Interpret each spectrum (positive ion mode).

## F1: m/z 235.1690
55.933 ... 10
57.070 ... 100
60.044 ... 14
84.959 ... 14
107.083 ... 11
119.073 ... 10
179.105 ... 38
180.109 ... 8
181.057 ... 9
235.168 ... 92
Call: C15H23O2+; most likely C15H22O2 as [M+H]+. No structure assigned. It comes off at 184 s.
Fragment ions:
- 57.070: C4H9+ (loss of C11H14O2)
- 235.168: C15H23O2+ (precursor)
Candidates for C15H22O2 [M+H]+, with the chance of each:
- Petasol, C=C(C)C1CC2(C)C(=CC1=O)CCC(O)C2C, p=0.43
- 3,5-Ditert-butyl-4-hydroxybenzaldehyde, CC(C)(C)c1cc(C=O)cc(C(C)(C)C)c1O, p=0.12
- not listed, p=0.45

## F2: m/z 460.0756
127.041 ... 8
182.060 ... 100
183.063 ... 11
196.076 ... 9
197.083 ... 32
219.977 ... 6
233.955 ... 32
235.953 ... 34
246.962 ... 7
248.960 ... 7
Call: Unassigned. It comes off at 203 s.

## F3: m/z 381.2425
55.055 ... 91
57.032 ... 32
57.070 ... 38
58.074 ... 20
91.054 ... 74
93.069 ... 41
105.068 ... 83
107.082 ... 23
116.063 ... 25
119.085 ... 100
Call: Ion formula C25H33O3+; adduct and structure open. It comes off at 265 s.
Fragment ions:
- 55.055: C4H7+
- 57.070: C4H9+
- 91.054: C7H7+
- 93.069: C7H9+
- 119.085: C9H11+

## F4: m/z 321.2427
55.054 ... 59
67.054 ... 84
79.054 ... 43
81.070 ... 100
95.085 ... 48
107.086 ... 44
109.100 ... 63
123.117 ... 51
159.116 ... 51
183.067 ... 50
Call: Ion formula C20H33O3+; adduct and structure open. It comes off at 162 s.
Fragment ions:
- 55.054: C4H7+
- 67.054: C5H7+
- 79.054: C6H7+
- 81.070: C6H9+
- 95.085: C7H11+
- 107.086: C8H11+
- 109.100: C8H13+
- 123.117: C9H15+ (loss of C11H18O3)
- 159.116: C12H15+ (loss of C8H18O3)

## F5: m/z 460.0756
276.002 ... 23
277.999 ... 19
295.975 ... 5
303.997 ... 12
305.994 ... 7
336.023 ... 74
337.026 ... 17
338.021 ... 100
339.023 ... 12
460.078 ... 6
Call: Unassigned. It comes off at 201 s.

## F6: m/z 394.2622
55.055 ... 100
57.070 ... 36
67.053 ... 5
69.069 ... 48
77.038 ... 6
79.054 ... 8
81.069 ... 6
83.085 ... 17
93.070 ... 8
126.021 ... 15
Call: C19H40NO5S+; most likely C19H39NO5S as [M+H]+. No structure assigned. It comes off at 235 s.
Fragment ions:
- 55.055: C4H7+
- 57.070: C4H9+
- 69.069: C5H9+
- 77.038: C6H5+
- 79.054: C6H7+
- 81.069: C6H9+
- 83.085: C6H11+
- 93.070: C7H9+
- 126.021: C2H8NO3S+

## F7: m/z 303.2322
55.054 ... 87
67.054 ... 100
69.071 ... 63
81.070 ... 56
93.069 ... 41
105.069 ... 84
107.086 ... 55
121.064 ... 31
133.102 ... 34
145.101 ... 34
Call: Ion formula C20H31O2+; adduct and structure open. It comes off at 163 s.
Fragment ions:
- 55.054: C4H7+
- 67.054: C5H7+
- 69.071: C5H9+
- 81.070: C6H9+
- 93.069: C7H9+
- 105.069: C8H9+ (loss of C12H22O2)
- 107.086: C8H11+ (loss of C12H20O2)
- 121.064: C8H9O+ (loss of C12H22O)
- 133.102: C10H13+ (loss of C10H18O2)
- 145.101: C11H13+ (loss of C9H18O2)

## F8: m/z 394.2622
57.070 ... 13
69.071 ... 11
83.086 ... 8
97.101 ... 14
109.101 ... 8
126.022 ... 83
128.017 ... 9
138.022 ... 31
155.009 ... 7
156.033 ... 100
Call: C19H40NO5S+; most likely C19H39NO5S as [M+H]+. No structure assigned. Likely class: Fatty Acyls. It comes off at 176 s.
Fragment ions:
- 57.070: C4H9+
- 69.071: C5H9+
- 83.086: C6H11+
- 97.101: C7H13+
- 109.101: C8H13+
- 126.022: C2H8NO3S+
- 128.017: C5H6NOS+
- 138.022: C3H8NO3S+
- 156.033: C3H10NO4S+
Candidates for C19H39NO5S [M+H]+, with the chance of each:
- CCCCCCCCCCCCCCCC(=O)N(CO)CCS(=O)(=O)O (in silico), p=0.17
- not listed, p=0.83

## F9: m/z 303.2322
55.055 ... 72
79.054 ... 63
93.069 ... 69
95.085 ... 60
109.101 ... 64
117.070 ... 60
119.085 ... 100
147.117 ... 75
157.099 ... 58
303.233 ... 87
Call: Ion formula C20H31O2+; adduct and structure open. It comes off at 226 s.
Fragment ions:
- 55.055: C4H7+
- 79.054: C6H7+
- 95.085: C7H11+
- 109.101: C8H13+ (loss of C12H18O2)
- 117.070: C9H9+ (loss of C11H22O2)
- 119.085: C9H11+ (loss of C11H20O2)
- 147.117: C11H15+ (loss of C9H16O2)
- 303.233: C20H31O2+ (precursor)

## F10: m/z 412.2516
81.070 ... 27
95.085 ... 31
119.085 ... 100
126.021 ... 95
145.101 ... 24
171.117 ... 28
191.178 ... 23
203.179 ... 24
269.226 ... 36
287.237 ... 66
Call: [M+H]+ of C22H37NO4S. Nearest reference: FA 20:4 amide of taurine; the fit is partial. Double-bond position and branching are not determined. Class: N-acyl amide. It comes off at 197 s.
Fragment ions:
- 81.070: C6H9+
- 95.085: C7H11+
- 119.085: C9H11+
- 126.021: C2H8NO3S+
- 145.101: C11H13+
- 171.117: C13H15+
- 203.179: C15H23+
- 269.226: C20H29+ (loss of C2H9NO4S)
- 287.237: C20H31O+ (loss of C2H7NO3S)

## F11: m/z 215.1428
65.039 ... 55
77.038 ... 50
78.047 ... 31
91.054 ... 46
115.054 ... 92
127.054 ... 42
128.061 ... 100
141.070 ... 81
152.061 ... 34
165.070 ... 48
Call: Ion formula C15H19O+; adduct and structure open. It comes off at 205 s.
Fragment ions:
- 65.039: C5H5+ (loss of C10H14O)
- 77.038: C6H5+ (loss of C9H14O)
- 78.047: C6H6+•
- 91.054: C7H7+ (loss of C8H12O)
- 115.054: C9H7+ (loss of C6H12O)
- 127.054: C10H7+ (loss of C5H12O)
- 128.061: C10H8+•
- 141.070: C11H9+ (loss of C4H10O)

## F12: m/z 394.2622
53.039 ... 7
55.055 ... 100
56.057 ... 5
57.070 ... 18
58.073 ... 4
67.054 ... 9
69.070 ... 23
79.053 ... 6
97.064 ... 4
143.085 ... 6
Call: Ion formula C19H40NO5S+; adduct and structure open. It comes off at 232 s.
Fragment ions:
- 53.039: C4H5+
- 55.055: C4H7+
- 57.070: C4H9+
- 67.054: C5H7+
- 69.070: C5H9+
- 79.053: C6H7+
- 97.064: C6H9O+
- 143.085: C11H11+

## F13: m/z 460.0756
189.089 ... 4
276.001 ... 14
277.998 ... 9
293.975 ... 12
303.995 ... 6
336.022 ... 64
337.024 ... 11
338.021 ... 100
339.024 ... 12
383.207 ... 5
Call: No confident match or formula. It comes off at 206 s.

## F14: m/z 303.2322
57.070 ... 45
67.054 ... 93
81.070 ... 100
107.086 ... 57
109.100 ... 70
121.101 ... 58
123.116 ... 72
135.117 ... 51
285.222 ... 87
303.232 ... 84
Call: Ion formula C20H31O2+; adduct and structure open. It comes off at 213 s.
Fragment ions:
- 57.070: C4H9+
- 67.054: C5H7+
- 81.070: C6H9+
- 107.086: C8H11+ (loss of C12H20O2)
- 109.100: C8H13+ (loss of C12H18O2)
- 121.101: C9H13+ (loss of C11H18O2)
- 123.116: C9H15+ (loss of C11H16O2)
- 135.117: C10H15+ (loss of C10H16O2)
- 285.222: C20H29O+ (loss of H2O)
- 303.232: C20H31O2+ (precursor)

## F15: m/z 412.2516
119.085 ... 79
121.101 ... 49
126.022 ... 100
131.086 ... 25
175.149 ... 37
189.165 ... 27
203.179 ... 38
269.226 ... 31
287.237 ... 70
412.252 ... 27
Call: Level 3: C22H37NO4S | [M+H]+ | FA 20:4 amide of taurine or isomer. Class: N-acyl amide. It comes off at 194 s.
Fragment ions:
- 119.085: C9H11+
- 121.101: C9H13+
- 126.022: C2H8NO3S+
- 131.086: C10H11+
- 175.149: C13H19+
- 189.165: C14H21+
- 203.179: C15H23+
- 269.226: C20H29+ (loss of C2H9NO4S)
- 287.237: C20H31O+ (loss of C2H7NO3S)
- 412.252: C22H38NO4S+ (precursor)

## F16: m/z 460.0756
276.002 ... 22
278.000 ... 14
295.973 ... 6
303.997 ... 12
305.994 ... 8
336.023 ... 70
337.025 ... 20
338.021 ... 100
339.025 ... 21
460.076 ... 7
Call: Unknown. It comes off at 204 s.

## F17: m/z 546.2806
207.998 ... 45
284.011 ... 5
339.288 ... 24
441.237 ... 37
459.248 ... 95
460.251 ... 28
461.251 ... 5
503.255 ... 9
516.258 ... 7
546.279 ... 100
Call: [M+Na]+ of LPS 18:1, C24H46NO9P. It comes off at 179 s.
Fragment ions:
- 207.998: C3H8NNaO6P+
- 441.237: C21H39NaO6P+ (loss of C3H7NO3)
- 546.279: C24H46NNaO9P+ (precursor)

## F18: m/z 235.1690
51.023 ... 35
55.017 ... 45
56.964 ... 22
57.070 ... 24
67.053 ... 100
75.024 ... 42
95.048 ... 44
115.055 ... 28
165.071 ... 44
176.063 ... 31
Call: Ion formula C15H23O2+; adduct and structure open. It comes off at 182 s.
Fragment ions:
- 51.023: C4H3+ (loss of C11H20O2)
- 55.017: C3H3O+ (loss of C12H20O)
- 57.070: C4H9+ (loss of C11H14O2)
- 67.053: C5H7+ (loss of C10H16O2)
- 115.055: C9H7+ (loss of C6H16O2)

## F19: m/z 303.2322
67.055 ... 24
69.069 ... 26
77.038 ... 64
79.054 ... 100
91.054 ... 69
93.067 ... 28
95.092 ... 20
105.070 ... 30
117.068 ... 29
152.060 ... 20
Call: Ion formula C20H31O2+; adduct and structure open. It comes off at 163 s.
Fragment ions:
- 67.055: C5H7+
- 69.069: C5H9+
- 77.038: C6H5+
- 79.054: C6H7+
- 91.054: C7H7+
- 105.070: C8H9+ (loss of C12H22O2)

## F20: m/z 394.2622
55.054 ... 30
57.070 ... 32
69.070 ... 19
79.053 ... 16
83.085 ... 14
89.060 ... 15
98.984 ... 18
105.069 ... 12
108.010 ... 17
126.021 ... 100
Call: C19H40NO5S+; most likely C19H39NO5S as [M+H]+. No structure assigned. Likely class: Fatty Acyls. It comes off at 164 s.
Fragment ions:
- 55.054: C4H7+
- 57.070: C4H9+
- 69.070: C5H9+
- 79.053: C6H7+
- 83.085: C6H11+
- 105.069: C8H9+
- 126.021: C2H8NO3S+

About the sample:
Organism or sample type: Tunicata
Mass spectrometer: 6545 Q-TOF LC/MS
Preparation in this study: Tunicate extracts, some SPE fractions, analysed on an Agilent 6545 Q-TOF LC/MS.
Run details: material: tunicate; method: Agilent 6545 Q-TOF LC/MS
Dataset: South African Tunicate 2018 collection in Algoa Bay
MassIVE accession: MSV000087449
